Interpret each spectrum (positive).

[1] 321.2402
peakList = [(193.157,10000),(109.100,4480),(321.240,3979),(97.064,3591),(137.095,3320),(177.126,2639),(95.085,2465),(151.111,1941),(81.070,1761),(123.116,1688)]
Assigned ions: 193.157 C13H21O+, 109.100 C8H13+, 97.064 C6H9O+. The ion is C20H33O3+. Confidence 1.00. RT = 9.7 min

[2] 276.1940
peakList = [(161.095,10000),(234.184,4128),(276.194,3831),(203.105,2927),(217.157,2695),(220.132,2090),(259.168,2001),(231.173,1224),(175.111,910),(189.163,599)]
The ion is C17H26NO2+. Confidence 0.98. RT = 9.7 min

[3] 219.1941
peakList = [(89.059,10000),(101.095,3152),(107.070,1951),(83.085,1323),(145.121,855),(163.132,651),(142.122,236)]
Peaks explained: 107.070 C4H11O3+, 101.095 C6H13O+. The ion is C12H27O3+. Confidence 1.00. RT = 9.7 min

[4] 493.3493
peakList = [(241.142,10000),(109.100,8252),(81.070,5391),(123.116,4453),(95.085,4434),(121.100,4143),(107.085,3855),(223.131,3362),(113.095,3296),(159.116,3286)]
Fragment formulas: 241.142 C13H21O4+, 109.100 C8H13+, 81.070 C6H9+. The ion is C29H49O6+. Confidence 1.00. RT = 9.8 min

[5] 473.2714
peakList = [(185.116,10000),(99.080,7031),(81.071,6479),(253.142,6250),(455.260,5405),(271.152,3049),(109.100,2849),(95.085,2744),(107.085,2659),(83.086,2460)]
The ion is C24H41O9+. Confidence 0.94. RT = 9.8 min

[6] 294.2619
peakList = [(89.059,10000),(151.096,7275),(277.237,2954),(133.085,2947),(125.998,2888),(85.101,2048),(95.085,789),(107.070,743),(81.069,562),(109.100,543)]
C15H36NO4+; most likely C15H32O4 as [M+NH4]+. No structure assigned. Confidence 0.96. RT = 9.8 min.
Possible structures for C15H32O4 [M+NH4]+ (probability): 2-[2-(2-nonoxyethoxy)ethoxy]ethanol, CCCCCCCCCOCCOCCOCCO 0.45; 2-[2-[2-(7-methyloctoxy)ethoxy]ethoxy]ethanol, CC(C)CCCCCCOCCOCCOCCO 0.04; none of these 0.51

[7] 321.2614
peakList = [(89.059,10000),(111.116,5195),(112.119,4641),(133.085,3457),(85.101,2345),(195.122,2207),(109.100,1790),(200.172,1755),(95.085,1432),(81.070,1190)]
C17H37O5+; most likely C17H36O5 as [M+H]+. No structure assigned. Likely class: Organooxygen compounds. Confidence 0.95. RT = 9.8 min.
Possible structures for C17H36O5 [M+H]+ (probability): 2-[2-[2-(2-nonoxyethoxy)ethoxy]ethoxy]ethanol, CCCCCCCCCOCCOCCOCCOCCO 0.19; none of these 0.81

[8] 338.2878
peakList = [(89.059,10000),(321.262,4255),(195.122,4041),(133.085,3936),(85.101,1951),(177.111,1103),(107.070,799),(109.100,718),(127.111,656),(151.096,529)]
C17H40NO5+; most likely C17H36O5 as [M+NH4]+. No structure assigned. Likely class: Organooxygen compounds. Confidence 0.98. RT = 9.9 min.
Possible structures for C17H36O5 [M+NH4]+ (probability): 2-[2-[2-(2-nonoxyethoxy)ethoxy]ethoxy]ethanol, CCCCCCCCCOCCOCCOCCOCCO 0.34; 2-[2-[2-[2-(7-methyloctoxy)ethoxy]ethoxy]ethoxy]ethanol, CC(C)CCCCCCOCCOCCOCCOCCO 0.06; none of these 0.60

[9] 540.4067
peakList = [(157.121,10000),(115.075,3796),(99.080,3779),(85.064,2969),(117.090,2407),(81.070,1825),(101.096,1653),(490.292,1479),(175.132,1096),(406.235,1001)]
Peaks explained: 157.121 C9H17O2+, 115.075 C6H11O2+. C27H58NO9+; most likely C27H54O9 as [M+NH4]+. No structure assigned. Likely class: Organooxygen compounds. Confidence 0.91. RT = 9.9 min.
Possible structures for C27H54O9 [M+NH4]+ (probability): C=CCOCC(C)OCC(C)OCC(C)OCC(C)OCC(C)OCC(C)OCC(C)OCC(C)O (in silico) 0.20; none of these 0.80

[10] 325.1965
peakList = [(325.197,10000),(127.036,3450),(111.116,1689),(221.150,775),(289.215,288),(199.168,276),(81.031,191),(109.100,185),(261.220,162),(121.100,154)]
Fragments: 221.150 C12H22NaO2+, 199.168 C12H23O2+, 127.036 C4H8NaO3+, 111.116 C8H15+, 109.100 C8H13+, 81.031 C3H6NaO+. C16H30NaO5+; most likely C16H30O5 as [M+Na]+. No structure assigned. Confidence 0.99. RT = 9.9 min

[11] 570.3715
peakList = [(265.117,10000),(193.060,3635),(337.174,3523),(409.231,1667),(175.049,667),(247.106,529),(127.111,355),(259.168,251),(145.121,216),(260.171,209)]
No annotation. RT = 9.9 min

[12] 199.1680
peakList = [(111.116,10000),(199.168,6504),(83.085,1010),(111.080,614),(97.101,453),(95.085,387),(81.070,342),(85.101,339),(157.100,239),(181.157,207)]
Assigned ions: 111.116 C8H15+, 111.080 C7H11O+, 83.085 C6H11+. The ion is C12H23O2+. Confidence 1.00. RT = 9.9 min

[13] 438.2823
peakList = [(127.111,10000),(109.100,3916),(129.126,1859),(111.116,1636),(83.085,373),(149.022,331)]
Peaks explained: 127.111 C8H15O+, 109.100 C8H13+. Best ion formula, uncertain: C24H40NO6+. Confidence 0.85. RT = 9.9 min

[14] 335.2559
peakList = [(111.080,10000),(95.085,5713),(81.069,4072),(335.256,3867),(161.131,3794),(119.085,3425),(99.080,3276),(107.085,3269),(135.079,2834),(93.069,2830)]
Fragments: 111.080 C7H11O+, 95.085 C7H11+, 81.069 C6H9+. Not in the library, but it fragments like Dihydrotestosterone (CC12CCC3C(CCC4CC(=O)CCC43C)C1CCC2O) offset by +44.0262 = +C2H4O. Likely C21H34O3, observed as [M+H]+. Treat the relationship as a lead only. RT = 9.9 min

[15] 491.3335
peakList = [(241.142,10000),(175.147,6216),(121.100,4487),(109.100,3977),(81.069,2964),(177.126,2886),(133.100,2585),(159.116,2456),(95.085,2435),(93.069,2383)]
The ion is C29H47O6+. Confidence 0.99. RT = 10.0 min

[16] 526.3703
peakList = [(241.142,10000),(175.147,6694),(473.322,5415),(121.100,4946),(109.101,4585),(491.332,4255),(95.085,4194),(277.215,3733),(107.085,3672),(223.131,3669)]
C29H52NO7+; most likely C29H48O7 as [M+NH4]+. No structure assigned. Confidence 1.00. RT = 10.0 min

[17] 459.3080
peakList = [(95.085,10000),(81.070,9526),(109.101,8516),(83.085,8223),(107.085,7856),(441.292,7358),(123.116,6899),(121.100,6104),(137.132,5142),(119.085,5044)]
The ion is C28H43O5+. Confidence 0.93. RT = 10.0 min

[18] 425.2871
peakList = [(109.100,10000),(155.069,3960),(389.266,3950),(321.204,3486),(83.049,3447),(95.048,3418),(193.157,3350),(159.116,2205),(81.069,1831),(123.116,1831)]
The ion is C24H41O6+. Confidence 1.00. RT = 10.1 min

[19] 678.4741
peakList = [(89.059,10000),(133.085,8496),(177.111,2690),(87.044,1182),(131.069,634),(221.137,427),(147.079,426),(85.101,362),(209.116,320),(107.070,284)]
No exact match. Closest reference: Nonoxynol-9, CCCCCCCCCc1ccc(OCCOCCOCCOCCOCCOCCOCCOCCOCCO)cc1 ([M+NH4]+ 634.4525), shifted by +44.0262 (+C2H4O). Likely C35H64O11, observed as [M+NH4]+. Treat the relationship as a lead only. RT = 10.1 min

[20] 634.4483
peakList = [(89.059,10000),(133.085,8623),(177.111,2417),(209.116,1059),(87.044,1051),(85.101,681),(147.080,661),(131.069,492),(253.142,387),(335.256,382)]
C33H60O10, [M+NH4]+: Nonoxynol-9 or an isomer (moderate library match). CCCCCCCCCc1ccc(OCCOCCOCCOCCOCCOCCOCCOCCOCCO)cc1. RT = 10.1 min

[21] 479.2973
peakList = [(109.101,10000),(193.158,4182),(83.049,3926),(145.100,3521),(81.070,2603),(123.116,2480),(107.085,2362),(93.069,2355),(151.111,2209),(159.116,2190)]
The ion is C27H43O7+. Confidence 1.00. RT = 10.1 min

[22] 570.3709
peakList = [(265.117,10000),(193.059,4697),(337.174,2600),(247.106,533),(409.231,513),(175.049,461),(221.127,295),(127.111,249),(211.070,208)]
Not annotated. RT = 10.2 min

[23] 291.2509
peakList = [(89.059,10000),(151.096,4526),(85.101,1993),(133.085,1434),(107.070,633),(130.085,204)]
C16H35O4+; most likely C16H34O4 as [M+H]+. No structure assigned. Likely class: Organooxygen compounds. Confidence 0.99. RT = 10.2 min.
Possible structures for C16H34O4 [M+H]+ (probability): 2-[2-(2-decoxyethoxy)ethoxy]ethanol, CCCCCCCCCCOCCOCCOCCO 0.30; 2-[2-[2-(8-methylnonoxy)ethoxy]ethoxy]ethanol, CC(C)CCCCCCCOCCOCCOCCO 0.16; 2-[2-[2-(7-methylnonoxy)ethoxy]ethoxy]ethanol, CCC(C)CCCCCCOCCOCCOCCO 0.06; 2-[2-[2-(3-methylnonoxy)ethoxy]ethoxy]ethanol, CCCCCCC(C)CCOCCOCCOCCO 0.06; none of these 0.42

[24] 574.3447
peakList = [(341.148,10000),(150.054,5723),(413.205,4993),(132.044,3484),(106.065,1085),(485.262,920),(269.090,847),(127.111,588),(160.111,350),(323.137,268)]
The ion is C31H48N3O7+. Another ion of the same compound would help confirm this. Confidence 0.92. RT = 10.2 min

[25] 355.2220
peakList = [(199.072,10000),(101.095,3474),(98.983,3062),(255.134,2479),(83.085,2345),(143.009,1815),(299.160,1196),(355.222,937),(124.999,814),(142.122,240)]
C16H36O6P+; most likely C16H35O6P as [M+H]+. No structure assigned. Likely class: Organic phosphoric acids and derivatives. Confidence 0.99. RT = 10.2 min.
Possible structures for C16H35O6P [M+H]+ (probability): CCCCOCCOP(=O)(OCCCC)OCCOCCCC (in silico) 0.22; none of these 0.78

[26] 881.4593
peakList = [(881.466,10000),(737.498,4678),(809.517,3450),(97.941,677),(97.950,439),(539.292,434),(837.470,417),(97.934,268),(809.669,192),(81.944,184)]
No annotation. RT = 10.2 min

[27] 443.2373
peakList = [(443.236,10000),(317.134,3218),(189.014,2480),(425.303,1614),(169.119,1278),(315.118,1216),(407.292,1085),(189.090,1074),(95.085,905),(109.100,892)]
C24H36NaO6+; most likely C24H36O6 as [M+Na]+. No structure assigned. Confidence 0.96. RT = 10.2 min

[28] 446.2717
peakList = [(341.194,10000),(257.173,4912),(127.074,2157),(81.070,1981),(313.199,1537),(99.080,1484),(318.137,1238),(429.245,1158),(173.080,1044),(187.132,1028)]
Fragments: 341.194 C18H29O6+, 313.199 C17H29O5+, 257.173 C14H25O4+, 127.074 C7H11O2+, 99.080 C6H11O+, 81.070 C6H9+. C22H40NO8+; most likely C22H36O8 as [M+NH4]+. No structure assigned. Likely class: Carboxylic acids and derivatives. Confidence 0.93. RT = 10.2 min

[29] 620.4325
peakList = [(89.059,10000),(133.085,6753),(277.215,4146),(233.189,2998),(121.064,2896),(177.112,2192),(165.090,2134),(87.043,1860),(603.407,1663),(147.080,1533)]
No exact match. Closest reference: Nonoxynol-9, CCCCCCCCCc1ccc(OCCOCCOCCOCCOCCOCCOCCOCCOCCO)cc1 ([M+NH4]+ 634.4525), shifted by -14.0157 (-CH2). Likely C32H58O10, observed as [M+NH4]+. The formula is firmer than the structure. RT = 10.2 min

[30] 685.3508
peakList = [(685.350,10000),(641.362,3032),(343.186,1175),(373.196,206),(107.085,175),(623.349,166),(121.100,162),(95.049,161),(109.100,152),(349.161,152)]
C36H54NaO11+; most likely C36H54O11 as [M+Na]+. No structure assigned. Confidence 0.97. RT = 10.2 min

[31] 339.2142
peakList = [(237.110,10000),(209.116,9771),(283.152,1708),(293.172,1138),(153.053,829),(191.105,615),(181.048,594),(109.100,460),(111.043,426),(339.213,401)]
C19H31O5+; most likely C19H30O5 as [M+H]+. No structure assigned. Likely class: Carboxylic acids and derivatives. Confidence 0.96. RT = 10.2 min

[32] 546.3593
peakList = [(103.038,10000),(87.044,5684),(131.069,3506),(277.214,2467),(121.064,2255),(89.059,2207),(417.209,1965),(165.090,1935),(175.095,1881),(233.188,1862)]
C28H52NO9+; most likely C28H48O9 as [M+NH4]+. No structure assigned. Likely class: Benzene and substituted derivatives. Confidence 1.00. RT = 10.3 min.
Possible structures for C28H48O9 [M+NH4]+ (probability): CC(C)(C)CC(C)(C)c1ccc(OCCOCCOCCOCCOCCOCCOCC(=O)O)cc1 (in silico) 0.22; CCCCCCCCc1ccc(OCCOCCOCCOCCOCCOCCOCC(=O)O)cc1 0.06; none of these 0.72

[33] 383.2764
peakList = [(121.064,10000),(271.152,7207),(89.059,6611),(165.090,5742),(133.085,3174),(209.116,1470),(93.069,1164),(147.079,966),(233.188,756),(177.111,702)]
The ion is C22H39O5+. Likely class: Benzene and substituted derivatives. Confidence 1.00. RT = 10.3 min

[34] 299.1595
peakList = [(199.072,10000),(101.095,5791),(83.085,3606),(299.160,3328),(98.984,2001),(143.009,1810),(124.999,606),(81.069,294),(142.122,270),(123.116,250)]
Tentative: Bis(2-butoxyethyl) hydrogen phosphate (C12H27O6P, [M+H]+), CCCCOCCOP(=O)(O)OCCOCCCC, or a close isomer. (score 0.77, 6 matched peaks). RT = 10.3 min

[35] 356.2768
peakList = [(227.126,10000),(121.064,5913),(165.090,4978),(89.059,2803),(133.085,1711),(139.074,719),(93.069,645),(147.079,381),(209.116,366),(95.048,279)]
The ion is C20H38NO4+. Confidence 1.00. RT = 10.3 min

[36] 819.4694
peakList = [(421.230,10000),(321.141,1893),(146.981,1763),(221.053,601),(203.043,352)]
The ion is C36H78NaO14P2+. Likely class: Organic phosphoric acids and derivatives. Confidence 0.99. RT = 10.3 min

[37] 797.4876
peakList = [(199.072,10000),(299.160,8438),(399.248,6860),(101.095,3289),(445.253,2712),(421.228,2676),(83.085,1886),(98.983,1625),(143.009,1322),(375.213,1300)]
Main product ions: 299.160 C12H28O6P+, 199.072 C6H16O5P+. The ion is C36H79O14P2+. Likely class: Organic phosphoric acids and derivatives. Confidence 0.93. RT = 10.3 min

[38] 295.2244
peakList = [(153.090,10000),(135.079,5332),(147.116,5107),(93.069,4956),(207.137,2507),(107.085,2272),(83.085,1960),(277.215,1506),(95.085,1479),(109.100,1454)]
Main product ions: 153.090 C9H13O2+, 147.116 C11H15+, 135.079 C9H11O+. The ion is C18H31O3+. Confidence 1.00. RT = 10.3 min

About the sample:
Source given for the study: environmental samples
MS platform: Q Exactive
Sample metadata: setting: BEAST 2018 mesocosm experiment; time: time point B; bloom: 2; material: sea spray aerosol
Title: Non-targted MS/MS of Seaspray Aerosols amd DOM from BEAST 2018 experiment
Keywords: DOM, Seaspray, Aerosol
Accession: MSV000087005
